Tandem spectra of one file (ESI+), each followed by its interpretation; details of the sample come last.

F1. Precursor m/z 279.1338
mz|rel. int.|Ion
84.0814|6|C5H10N+
91.0546|8|C7H7+
104.0681|5|
114.0553|5|C5H8NO2+
116.0706|69|C5H10NO2+
119.0517|7|
136.0750|100|C8H10NO+
137.0770|9|
176.1202|5|
279.1327|27|precursor
Assignment: Level 3: C14H18N2O4 | [M+H]+ | tyrosyl-proline or isomer | NC(Cc1ccc(O)cc1)C(=O)N1CCCC1C(=O)O. Belongs to Carboxylic acids and derivatives. Elutes at 39 s.

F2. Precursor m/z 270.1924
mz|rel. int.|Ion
98.0602|7|C5H8NO+
120.0825|4|
138.1316|5|
166.1227|5|C10H16NO+
183.1496|23|C10H19N2O+ (C2H5N3O lost)
184.1534|4|
211.1434|40|C11H19N2O2+ (CH5N3 lost)
212.1472|7|
253.1626|6|
270.1924|100|precursor
Assignment: Ion C12H24N5O2+, likely [M+H]+ of C12H23N5O2; structure open. Class: Carboxylic acids and derivatives. Elutes at 42 s.
Possible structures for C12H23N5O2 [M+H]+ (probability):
- 0.49 cyclo(L-Leu-Arg), CC(C)CC1NC(=O)C(CCCNC(=N)N)NC1=O
- 0.08 CCC(C)C1NC(=O)C(CCCNC(=N)N)NC1=O (in silico)
- 0.43 none of these

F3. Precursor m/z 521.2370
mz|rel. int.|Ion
107.0499|8|C7H7O+
136.0770|13|
154.0715|3|
155.0814|9|C7H11N2O2+
188.0726|4|
233.1331|3|
261.0877|4|C13H13N2O4+
261.1233|100|C14H17N2O3+
262.1286|14|
499.0001|3|
Assignment: Composition C28H33N4O6+; not identified further. Class: Carboxylic acids and derivatives. Elutes at 79 s.

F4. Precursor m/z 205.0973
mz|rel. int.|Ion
118.0649|12|C8H8N+ (C3H5NO2 lost)
132.0807|6|C9H10N+ (C2H3NO2 lost)
143.0724|6|
144.0804|9|C10H10N+ (CH3NO2 lost)
146.0599|28|C9H8NO+ (C2H5NO lost)
159.0916|8|C10H11N2+ (CH2O2 lost)
170.0600|4|C11H8NO+ (H2O + NH3 lost)
188.0707|100|C11H10NO2+ (NH3 lost)
189.0741|11|
205.0973|6|precursor
Assignment: [M+H]+, C11H12N2O2, NC(Cc1c[nH]c2ccccc12)C(=O)O, Tryptophan [level 2] The isomer O=C(O)CNCc1c[nH]c2ccccc12 fits about as well. Compound class: Organoheterocyclic compounds / Indoles and derivatives. Elutes at 49 s.

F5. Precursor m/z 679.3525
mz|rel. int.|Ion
110.0704|23|C5H8N3+
155.0929|18|C6H11N4O+
244.1286|12|
249.0993|7|
266.1236|18|
288.1092|9|C13H14N5O3+
305.1362|9|
323.1455|14|
436.2306|12|
679.3525|100|precursor
Assignment: Ion C29H47N10O9+, likely [M+H]+ of C29H46N10O9; structure open. Class: Polypeptides. Elutes at 49 s.
Possible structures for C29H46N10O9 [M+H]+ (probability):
- 0.19 CC(C)CC(NC(=O)CNC(=O)C(CCC(N)=O)NC(=O)C(N)Cc1cnc[nH]1)C(=O)N1CCCC1C(=O)NC(CCC(N)=O)C(=O)O
- 0.05 CCC(C)C(NC(=O)CNC(=O)C(CCC(N)=O)NC(=O)C(N)Cc1cnc[nH]1)C(=O)N1CCCC1C(=O)NC(CCC(N)=O)C(=O)O (in silico)
- 0.76 none of these

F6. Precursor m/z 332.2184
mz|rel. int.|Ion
76.0384|9|C2H6NO2+
86.0958|100|C5H12N+
120.0679|14|C7H8N2+•
185.1657|76|C10H21N2O+
186.1666|18|
213.1590|56|C11H21N2O2+
214.1623|9|
219.1386|11|C14H19O2+
314.2127|10|
332.2185|11|precursor
Assignment: Ion C15H30N3O5+, likely [M+H]+ of C15H29N3O5; structure open. Class: Polypeptides. Elutes at 42 s.
Possible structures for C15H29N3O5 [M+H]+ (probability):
- 0.26 Ile-Val-Thr, CCC(C)C(N)C(=O)NC(C(=O)NC(C(=O)O)C(C)O)C(C)C
- 0.21 Leu-Val-Thr, CC(C)CC(N)C(=O)NC(C(=O)NC(C(=O)O)C(C)O)C(C)C
- 0.53 none of these

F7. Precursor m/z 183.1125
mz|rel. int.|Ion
86.0971|6|C5H12N+ (C4H3NO2 lost)
98.0963|3|
99.0543|6|C4H7N2O+ (C5H8O lost)
100.1118|3|
127.1223|26|C7H15N2+ (C2O2 lost)
141.9585|2|
155.1176|100|C8H15N2O+ (CO lost)
156.1205|9|
159.9684|5|
183.1130|33|precursor
Assignment: Composition C9H15N2O2+; not identified further. Possibly formed in the source. Elutes at 137 s.

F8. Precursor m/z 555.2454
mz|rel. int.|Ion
120.0803|17|C8H10N+
136.0754|17|C8H10NO+
245.1132|100|C10H17N2O5+
246.1166|9|
283.1439|8|C17H19N2O2+
311.1405|4|
408.1772|2|
Assignment: Ion C28H35N4O8+, likely [M+H]+ of C28H34N4O8; structure open. Class: Polypeptides. Elutes at 141 s.
Possible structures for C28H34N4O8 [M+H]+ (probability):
- 0.20 NC(Cc1ccccc1)C(=O)NC(Cc1ccc(O)cc1)C(=O)N1CCCC1C(=O)NC(CCC(=O)O)C(=O)O (in silico)
- 0.03 NC(Cc1ccc(O)cc1)C(=O)NC(Cc1ccccc1)C(=O)N1CCCC1C(=O)NC(CCC(=O)O)C(=O)O (in silico)
- 0.77 none of these

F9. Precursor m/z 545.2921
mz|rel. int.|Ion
119.0816|18|C4H11N2O2+
195.0771|11|C9H11N2O3+
215.1395|100|C10H19N2O3+
230.1140|71|
303.1606|12|
316.1870|53|C14H26N3O5+
331.1602|75|C13H23N4O6+
332.1627|16|
527.2791|20|C23H39N6O8+ (H2O lost)
528.2764|13|
Assignment: Ion C23H41N6O9+, likely [M+H]+ of C23H40N6O9; structure open. Class: Carboxylic acids and derivatives. Elutes at 57 s.
Possible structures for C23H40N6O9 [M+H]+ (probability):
- 0.19 CC(C)C(NC(=O)C1CCCN1C(=O)C(NC(=O)C(CCC(N)=O)NC(=O)C(N)C(C)O)C(C)O)C(=O)O (in silico)
- 0.81 none of these

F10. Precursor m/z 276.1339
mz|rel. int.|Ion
84.0436|15|C4H6NO+
91.0533|4|C7H7+
120.0805|100|C8H10N+
121.0851|10|
130.0650|3|
186.0899|4|
231.1142|67|
232.1151|8|
259.1067|96|C14H15N2O3+ (NH3 lost)
260.1111|27|
Assignment: Composition C14H18N3O3+; not identified further. Class: Carboxylic acids and derivatives. Elutes at 68 s.
Possible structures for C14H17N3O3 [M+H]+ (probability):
- 0.30 Cyclo(S-Phe-S-Gln), NC(=O)CCC1NC(=O)C(Cc2ccccc2)NC1=O
- 0.70 none of these

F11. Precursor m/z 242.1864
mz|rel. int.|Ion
84.0804|5|C5H10N+
86.0958|7|C5H12N+
110.0718|3|C5H8N3+
113.1064|5|C6H13N2+
141.1030|9|C7H13N2O+
169.0972|4|C8H13N2O2+ (C4H11N lost)
197.1643|6|C11H21N2O+ (CH3NO lost)
225.1597|51|C12H21N2O2+ (NH3 lost)
226.1635|7|
242.1865|100|precursor
Assignment: Ion C12H24N3O2+, likely [M+H]+ of C12H23N3O2; structure open. Elutes at 36 s.
Possible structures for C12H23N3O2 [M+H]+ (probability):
- 0.40 3-(4-aminobutyl)-6-(2-methylpropyl)piperazine-2,5-dione, CC(C)CC1NC(=O)C(CCCCN)NC1=O
- 0.10 3-(4-aminobutyl)-6-[(2S)-butan-2-yl]piperazine-2,5-dione, CCC(C)C1NC(=O)C(CCCCN)NC1=O (in silico)
- 0.50 none of these

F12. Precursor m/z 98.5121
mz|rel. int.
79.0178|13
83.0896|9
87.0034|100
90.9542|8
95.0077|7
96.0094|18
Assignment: No confident match or formula. Elutes at 57 s.

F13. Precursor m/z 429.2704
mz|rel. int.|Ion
86.0951|6|C5H12N+
199.1809|14|C11H23N2O+
203.1017|100|C8H15N2O4+
204.1051|13|
205.1140|5|
227.1759|6|C12H23N2O2+
239.1111|3|
300.9236|4|
331.1154|4|
421.7013|3|
Assignment: Ion C20H37N4O6+, likely [M+H]+ of C20H36N4O6; structure open. Class: Polypeptides. Elutes at 110 s.

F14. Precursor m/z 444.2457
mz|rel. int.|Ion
86.0959|6|C5H12N+
130.0498|6|C5H8NO3+
147.0757|12|C5H11N2O3+
173.1281|12|C8H17N2O2+
188.0719|2|
201.1237|5|C9H17N2O3+
227.1025|6|C10H15N2O4+
230.1134|10|C9H16N3O4+
244.1292|100|C10H18N3O4+
245.1347|8|
Assignment: Ion C19H34N5O7+, likely [M+H]+ of C19H33N5O7; structure open. Elutes at 50 s.
Possible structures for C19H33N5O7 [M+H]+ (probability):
- 0.13 CCC(C)C(NC(=O)C(N)CO)C(=O)N1CCCC1C(=O)NC(CCC(N)=O)C(=O)O (in silico)
- 0.06 CC(C)CC(NC(=O)C(N)CO)C(=O)N1CCCC1C(=O)NC(CCC(N)=O)C(=O)O (in silico)
- 0.81 none of these

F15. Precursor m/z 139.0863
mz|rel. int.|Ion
94.0659|1|
96.0677|2|
108.0687|1|
109.0758|12|C6H9N2+ (CH2O lost)
110.0818|1|
111.0544|1|
121.0755|35|C7H9N2+ (H2O lost)
122.0796|2|
124.0671|1|
139.0865|100|precursor
Assignment: Ion C7H11N2O+, likely [M+H]+ of C7H10N2O; structure open. Elutes at 44 s.
Possible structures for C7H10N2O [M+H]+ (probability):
- 0.30 2-(3-methylpyrazin-2-yl)ethanol, Cc1nccnc1CCO
- 0.21 2-(6-methylpyrazin-2-yl)ethanol, Cc1cncc(CCO)n1
- 0.05 2-(5-methylpyrazin-2-yl)ethanol, Cc1cnc(CCO)cn1
- 0.03 3-(2-methyl-1H-imidazol-5-yl)prop-2-en-1-ol, Cc1ncc(C=CCO)[nH]1
- 0.41 none of these

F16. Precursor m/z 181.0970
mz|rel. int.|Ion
84.0437|1|C4H6NO+ (C5H7NO lost)
98.0606|1|C5H8NO+ (C4H5NO lost)
125.0698|14|C6H9N2O+ (C3H4O lost)
141.9578|1|
153.1029|2|C8H13N2O+ (CO lost)
159.9737|1|
181.0972|100|precursor
Assignment: Composition C9H13N2O2+; not identified further. Elutes at 125 s.

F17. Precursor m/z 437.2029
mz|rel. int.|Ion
136.0762|25|C8H10NO+
201.1229|4|
203.1027|100|C8H15N2O4+
204.1045|8|
207.1115|17|C11H15N2O2+
235.1087|6|C12H15N2O3+
283.1183|2|
Assignment: Ion C20H29N4O7+, likely [M+H]+ of C20H28N4O7; structure open. Class: Polypeptides. Elutes at 37 s.
Possible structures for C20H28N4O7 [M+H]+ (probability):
- 0.21 CC(N)C(=O)NC(Cc1ccc(O)cc1)C(=O)N1CCCC1C(=O)NC(CO)C(=O)O (in silico)
- 0.79 none of these

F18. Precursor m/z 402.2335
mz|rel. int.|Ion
86.0963|86|C5H12N+
129.1004|28|
133.0620|75|C7H7N3+•
171.1133|71|C8H15N2O2+
232.1291|59|C9H18N3O4+
242.1893|19|
270.1807|100|C13H24N3O3+
289.1490|54|C11H21N4O5+
385.2089|29|C17H29N4O6+ (NH3 lost)
402.2340|54|precursor
Assignment: Ion C17H32N5O6+, likely [M+H]+ of C17H31N5O6; structure open. Class: Polypeptides. Elutes at 56 s.
Possible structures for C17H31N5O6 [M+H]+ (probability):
- 0.07 CCC(C)C(N)C(=O)NCC(=O)NC(C(=O)NC(CC(N)=O)C(=O)O)C(C)C (in silico)
- 0.05 CC(C)CC(N)C(=O)NCC(=O)NC(C(=O)NC(CC(N)=O)C(=O)O)C(C)C (in silico)
- 0.88 none of these

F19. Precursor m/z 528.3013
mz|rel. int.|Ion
183.1498|38|C10H19N2O+
211.1444|36|C11H19N2O2+
212.1506|8|
215.1370|9|
217.1172|73|C9H17N2O4+
312.1926|100|
313.1957|13|
318.1661|60|C13H24N3O6+
341.2144|7|C15H33O8+
528.3042|96|precursor
Assignment: Ion C24H42N5O8+, likely [M+H]+ of C24H41N5O8; structure open. Class: Polypeptides. Elutes at 94 s.
Possible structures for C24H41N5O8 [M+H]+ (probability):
- 0.13 CC(C)CC(NC(=O)C1CCCN1)C(=O)NC(C(=O)N1CCCC1C(=O)NC(C(=O)O)C(C)O)C(C)O (in silico)
- 0.05 CCC(C)C(NC(=O)C1CCCN1)C(=O)NC(C(=O)N1CCCC1C(=O)NC(C(=O)O)C(C)O)C(C)O (in silico)
- 0.82 none of these

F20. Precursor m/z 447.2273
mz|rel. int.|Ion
86.0958|39|C5H12N+
104.0520|33|C4H10NS+
183.1491|41|C10H19N2O+
201.1058|34|C9H17N2OS+
211.1435|12|C11H19N2O2+
229.0986|29|C10H17N2O2S+
316.1866|64|C14H26N3O5+
342.1830|57|C16H28N3O3S+
343.1859|14|
447.2263|100|precursor
Assignment: Ion C19H35N4O6S+, likely [M+H]+ of C19H34N4O6S; structure open. Elutes at 126 s.
Possible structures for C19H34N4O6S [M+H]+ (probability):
- 0.08 CSCCC(N)C(=O)N1CCCC1C(=O)NC(CC(C)C)C(=O)NC(CO)C(=O)O (in silico)
- 0.07 CCC(C)C(NC(=O)C1CCCN1C(=O)C(N)CCSC)C(=O)NC(CO)C(=O)O (in silico)
- 0.85 none of these

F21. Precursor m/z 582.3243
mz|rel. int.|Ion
84.0457|3|
84.0797|5|C5H10N+
129.1017|28|C6H13N2O+
215.1395|11|C10H19N2O3+
240.1319|5|
254.1518|2|
351.1674|2|C16H23N4O5+
368.1926|6|C16H26N5O5+
465.2450|2|
582.3244|100|precursor
Assignment: Ion C26H44N7O8+, likely [M+H]+ of C26H43N7O8; structure open. Class: Polypeptides. Elutes at 42 s.

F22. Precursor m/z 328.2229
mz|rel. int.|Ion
136.0752|3|
169.1330|9|C9H17N2O+
197.1282|13|C10H17N2O2+
229.1545|100|C11H21N2O3+ (C5H9NO lost)
230.1568|13|
328.2227|22|precursor
Assignment: Ion C16H30N3O4+, likely [M+H]+ of C16H29N3O4; structure open. Class: Carboxylic acids and derivatives. Elutes at 137 s.
Possible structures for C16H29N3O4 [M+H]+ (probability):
- 0.50 Diprotin B, CC(C)CC(NC(=O)C1CCCN1C(=O)C(N)C(C)C)C(=O)O
- 0.31 CCC(C)C(NC(=O)C1CCCN1C(=O)C(N)C(C)C)C(=O)O
- 0.19 none of these

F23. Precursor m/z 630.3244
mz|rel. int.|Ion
120.0808|6|C8H10N+
129.1020|18|C6H13N2O+
130.0492|8|C5H8NO3+
147.0762|15|C5H11N2O3+
240.1343|6|C11H18N3O3+
244.1291|52|
245.1302|7|
391.1984|5|
627.3710|6|
630.3242|100|precursor
Assignment: Ion C30H44N7O8+, likely [M+H]+ of C30H43N7O8; structure open. Class: Polypeptides. Elutes at 140 s.
Possible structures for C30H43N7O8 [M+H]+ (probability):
- 0.23 NCCCCC(NC(=O)C1CCC(=O)N1)C(=O)NC(Cc1ccccc1)C(=O)N1CCCC1C(=O)NC(CCC(N)=O)C(=O)O (in silico)
- 0.77 none of these

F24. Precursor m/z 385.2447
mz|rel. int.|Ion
86.0961|5|C5H12N+
127.0863|9|C6H11N2O+
155.0813|9|C7H11N2O2+
215.1391|100|C10H19N2O3+
216.1421|12|
268.1653|4|C13H22N3O3+
272.1607|41|C12H22N3O4+
273.1637|5|
339.2392|4|
385.2450|13|precursor
Assignment: Ion C18H33N4O5+, likely [M+H]+ of C18H32N4O5; structure open. Class: Polypeptides. Elutes at 139 s.
Possible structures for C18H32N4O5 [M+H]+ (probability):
- 0.11 CCC(C)C(N)C(=O)NCC(=O)N1CCCC1C(=O)NC(C(=O)O)C(C)C (in silico)
- 0.11 CC(C)CC(N)C(=O)NCC(=O)N1CCCC1C(=O)NC(C(=O)O)C(C)C (in silico)
- 0.78 none of these

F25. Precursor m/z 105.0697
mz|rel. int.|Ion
79.0532|20|C6H7+ (C2H2 lost)
84.9614|3|
103.0540|12|
105.0697|100|precursor
Assignment: Composition C8H9+; not identified further. Elutes at 62 s.
Possible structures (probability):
- 0.16 1-Phenylethanol, CC(O)c1ccccc1 as [M+H-H2O]+
- 0.09 1-ethenylcyclohexa-2,4-dien-1-ol, C=CC1(O)C=CC=CC1 as [M+H-H2O]+
- 0.08 2-Methylbenzyl alcohol, Cc1ccccc1CO as [M+H-H2O]+
- 0.07 3-methylbenzyl alcohol, Cc1cccc(CO)c1 as [M+H-H2O]+
- 0.04 Styrene, C=Cc1ccccc1 as [M+H]+
- 0.56 none of these

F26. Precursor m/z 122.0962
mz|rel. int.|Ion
77.0350|2|
79.0536|3|
103.0562|3|
104.1013|3|
105.0699|100|C8H9+ (NH3 lost)
106.0741|10|
122.0946|16|
Assignment: Composition C8H12N+; not identified further. Class: Benzene and substituted derivatives. Elutes at 94 s.

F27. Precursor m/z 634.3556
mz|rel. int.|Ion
84.0798|9|C5H10N+
129.1027|26|C6H13N2O+
136.0751|9|C8H10NO+
147.0738|13|
244.1301|83|
245.1356|11|
292.1644|11|C15H22N3O3+
343.1922|19|
391.2369|24|C25H31N2O2+
634.3557|100|precursor
Assignment: Ion C30H48N7O8+, likely [M+H]+ of C30H47N7O8; structure open. Class: Carboxylic acids and derivatives. Elutes at 95 s.
Possible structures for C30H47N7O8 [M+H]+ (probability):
- 0.21 CC(C)C(NC(=O)C(CCCCN)NC(=O)C(N)Cc1ccc(O)cc1)C(=O)N1CCCC1C(=O)NC(CCC(N)=O)C(=O)O (in silico)
- 0.04 CC(C)C(NC(=O)C(Cc1ccc(O)cc1)NC(=O)C(N)CCCCN)C(=O)N1CCCC1C(=O)NC(CCC(N)=O)C(=O)O (in silico)
- 0.75 none of these

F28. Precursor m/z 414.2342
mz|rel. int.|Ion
86.0977|4|
130.0497|6|C5H8NO3+
143.1176|5|C7H15N2O+
147.0754|14|C5H11N2O3+
244.1292|100|C10H18N3O4+
245.1317|14|
Assignment: Ion C18H32N5O6+, likely [M+H]+ of C18H31N5O6; structure open. Class: Polypeptides. Elutes at 59 s.
Possible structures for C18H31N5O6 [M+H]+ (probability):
- 0.11 CCC(C)C(NC(=O)CN)C(=O)N1CCCC1C(=O)NC(CCC(N)=O)C(=O)O (in silico)
- 0.05 CC(C)CC(NC(=O)CN)C(=O)N1CCCC1C(=O)NC(CCC(N)=O)C(=O)O (in silico)
- 0.84 none of these

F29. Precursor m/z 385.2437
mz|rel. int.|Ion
86.0971|37|C5H12N+
169.1350|23|
183.1475|28|C10H19N2O+
189.1241|12|C8H17N2O3+
197.1299|31|
198.1268|11|C14H16N+
211.1435|11|C11H19N2O2+
286.1764|100|C13H24N3O4+ (C5H9NO lost)
287.1825|19|
385.2452|89|precursor
Assignment: Ion C18H33N4O5+, likely [M+H]+ of C18H32N4O5; structure open. Class: Polypeptides. Elutes at 116 s.
Possible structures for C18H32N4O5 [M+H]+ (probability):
- 0.15 CC(C)CC(NC(=O)C1CCCN1C(=O)C(N)C(C)C)C(=O)NCC(=O)O (in silico)
- 0.04 CCC(C)C(NC(=O)C1CCCN1C(=O)C(N)C(C)C)C(=O)NCC(=O)O (in silico)
- 0.81 none of these

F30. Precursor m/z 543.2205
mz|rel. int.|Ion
280.0961|10|C17H14NO3+
283.1058|100|
284.1093|16|
285.1140|2|
299.0711|2|
317.0825|5|C12H14N4NaO5+
331.1637|3|
335.0920|7|C20H15O5+
363.0926|5|C18H16N2NaO5+
Assignment: Composition C28H32N4NaO6+; not identified further. Class: Carboxylic acids and derivatives. Elutes at 85 s.

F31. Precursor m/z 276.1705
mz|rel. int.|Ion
84.0813|34|C5H10N+
91.0551|30|C7H7+
116.0700|51|C5H10NO2+
119.0486|20|C8H7O+
120.0817|35|
136.0750|75|C8H10NO+
175.0855|40|C10H11N2O+
186.1287|20|
259.1436|86|C15H19N2O2+ (NH3 lost)
276.1704|100|precursor
Assignment: Composition C15H22N3O2+; not identified further. Class: Carboxylic acids and derivatives. Elutes at 37 s.
Possible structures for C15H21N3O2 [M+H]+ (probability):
- 0.22 3-(4-aminobutyl)-6-benzylpiperazine-2,5-dione, NCCCCC1NC(=O)C(Cc2ccccc2)NC1=O
- 0.06 CC(C)C1(C)N=C(C(N)Cc2ccc(O)cc2)NC1=O
- 0.72 none of these

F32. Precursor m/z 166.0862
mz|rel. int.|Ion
84.0802|6|C5H10N+ (C4H2O2 lost)
84.9595|16|
103.0543|3|
107.0485|5|C7H7O+ (C2H5NO lost)
118.0621|4|
120.0801|100|C8H10N+ (CH2O2 lost)
121.0844|12|
130.0673|7|
142.0615|6|
166.0873|31|precursor
Assignment: Composition C9H12NO2+; not identified further. Elutes at 33 s.
Possible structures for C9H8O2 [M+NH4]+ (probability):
- 0.26 Cinnamic acid, O=C(O)C=Cc1ccccc1
- 0.74 none of these

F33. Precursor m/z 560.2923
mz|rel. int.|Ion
86.0965|12|C5H12N+
129.1007|4|
185.0911|4|
203.1023|15|C8H15N2O4+
217.1189|100|C9H17N2O4+
218.1240|9|
231.0965|19|C9H15N2O5+
330.2068|9|C20H28NO3+
344.1827|14|C15H26N3O6+
499.6088|4|
Assignment: Ion C24H42N5O10+, likely [M+H]+ of C24H41N5O10; structure open. Class: Polypeptides. Elutes at 136 s.
Possible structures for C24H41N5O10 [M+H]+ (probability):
- 0.12 CCC(C)C(NC(=O)C(CCC(=O)O)NC(=O)C(N)C(C)O)C(=O)N1CCCC1C(=O)NC(C(=O)O)C(C)O (in silico)
- 0.07 CC(C)CC(NC(=O)C(CCC(=O)O)NC(=O)C(N)C(C)O)C(=O)N1CCCC1C(=O)NC(C(=O)O)C(C)O (in silico)
- 0.81 none of these

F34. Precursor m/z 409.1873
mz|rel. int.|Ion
118.0657|11|C8H8N+
132.0806|6|C9H10N+
143.0716|7|
144.0807|7|C10H10N+
146.0596|27|C9H8NO+
159.0915|5|C10H11N2+
188.0708|100|C11H10NO2+
189.0728|9|
205.0969|57|C11H13N2O2+
206.1011|6|
Assignment: Composition C22H25N4O4+; not identified further. Class: Indoles and derivatives. Elutes at 50 s.

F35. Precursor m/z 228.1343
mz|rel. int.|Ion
84.0807|3|
85.0391|13|C3H5N2O+
86.0967|10|C5H12N+
96.0799|4|C6H10N+
113.1071|15|C6H13N2+
141.1021|35|C7H13N2O+ (C3H5NO2 lost)
169.0955|12|C8H13N2O2+ (C2H5NO lost)
211.1072|100|C10H15N2O3+ (NH3 lost)
212.1122|7|
228.1357|9|precursor
Assignment: Ion C10H18N3O3+, likely [M+H]+ of C10H17N3O3; structure open. Class: Carboxylic acids and derivatives. Elutes at 40 s.
Possible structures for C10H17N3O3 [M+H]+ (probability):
- 0.39 Cordycedipeptide A, CCC(C)C1NC(=O)C(CC(N)=O)NC1=O
- 0.20 CC(C)CC1NC(=O)C(CC(N)=O)NC1=O
- 0.41 none of these

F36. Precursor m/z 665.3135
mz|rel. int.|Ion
136.0737|17|
203.1016|100|C8H15N2O4+
229.1172|33|
300.1562|23|
435.2251|21|
463.2184|23|
464.2206|11|
662.8198|22|
663.3215|19|
665.3113|19|precursor
Assignment: Ion C30H45N6O11+, likely [M+H]+ of C30H44N6O11; structure open. Class: Polypeptides. Elutes at 138 s.

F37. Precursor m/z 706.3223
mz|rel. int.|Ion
198.1235|5|C9H16N3O2+
216.0982|7|
217.0812|7|
226.1187|14|C10H16N3O3+
251.1214|10|
314.1346|5|
331.1609|19|C13H23N4O6+
428.2139|100|
429.2181|22|
706.3221|18|precursor
Assignment: Ion C32H48N7O9S+, likely [M+H]+ of C32H47N7O9S; structure open. Class: Polypeptides. Elutes at 139 s.
Possible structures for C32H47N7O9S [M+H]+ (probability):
- 0.19 CSCCC(N)C(=O)NC(Cc1ccccc1)C(=O)N1CCCC1C(=O)N1CCCC1C(=O)NC(CCC(N)=O)C(=O)NC(CO)C(=O)O (in silico)
- 0.81 none of these

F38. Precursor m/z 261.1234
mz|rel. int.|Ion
98.0596|4|C5H8NO+
107.0486|14|C7H7O+
113.0701|2|C5H9N2O+
136.0752|34|C8H10NO+
137.0779|3|
147.0447|2|C9H7O2+
154.0737|7|C7H10N2O2+•
155.0812|10|C7H11N2O2+
233.1276|4|C13H17N2O2+ (CO lost)
261.1235|100|precursor
Assignment: [M+H]+ of C14H16N2O3. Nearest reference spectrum cyclo(tyrosyl-prolyl), O=C1C(Cc2ccc(O)cc2)N=C(O)C2CCCN12; the fit is partial, so an isomer is as likely. Class: Organic acids and derivatives > Carboxylic acids and derivatives. Elutes at 87 s.

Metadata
Source given for the study: Homo sapiens
MS platform: maXis
Material: culture supernatant
Medium: tryptic soy broth
Setting: anaerobic
Strain: Eubacterium sp. 3 1 31
Extract: SPE, 100% methanol elution
Method: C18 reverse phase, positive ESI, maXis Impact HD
Title: HMP cultures full set
